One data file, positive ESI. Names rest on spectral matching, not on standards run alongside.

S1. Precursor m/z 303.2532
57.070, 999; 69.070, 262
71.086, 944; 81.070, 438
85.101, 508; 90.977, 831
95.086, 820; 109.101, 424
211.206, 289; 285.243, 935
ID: [M+H]+ of MG 14:0, C17H34O4; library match, given at the level the spectrum supports. (monoacylglycerol). Retention time: 355 s.
Fragment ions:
- 57.070: C4H9+
- 69.070: C5H9+
- 71.086: C5H11+
- 81.070: C6H9+
- 85.101: C6H13+
- 95.086: C7H11+
- 109.101: C8H13+
- 211.206: C14H27O+ loss of C3H8O3
- 285.243: C17H33O3+ loss of H2O

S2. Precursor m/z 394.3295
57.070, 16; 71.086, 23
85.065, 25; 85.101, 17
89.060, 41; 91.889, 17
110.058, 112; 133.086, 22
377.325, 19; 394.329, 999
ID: C22H45NNaO3+; most likely C22H45NO3 as [M+Na]+. No structure assigned. Class: Fatty Acyls. Another ion of the same compound would help confirm this. Retention time: 367 s.
Fragment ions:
- 57.070: C4H9+
- 71.086: C5H11+
- 85.065: C5H9O+
- 85.101: C6H13+
- 110.058: C4H9NNaO+
- 394.329: C22H45NNaO3+ (precursor)

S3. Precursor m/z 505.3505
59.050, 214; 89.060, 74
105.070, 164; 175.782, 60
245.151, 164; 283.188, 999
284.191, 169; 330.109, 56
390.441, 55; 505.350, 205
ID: C28H50NaO6+; most likely C28H50O6 as [M+Na]+. No structure assigned. Another ion of the same compound would help confirm this. Retention time: 362 s.
Fragment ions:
- 59.050: C3H7O+
- 105.070: C8H9+
- 245.151: C14H22NaO2+
- 283.188: C14H28NaO4+
- 505.350: C28H50NaO6+ (precursor)

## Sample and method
Organism or sample type: Homo sapiens
MS platform: Q Exactive
Study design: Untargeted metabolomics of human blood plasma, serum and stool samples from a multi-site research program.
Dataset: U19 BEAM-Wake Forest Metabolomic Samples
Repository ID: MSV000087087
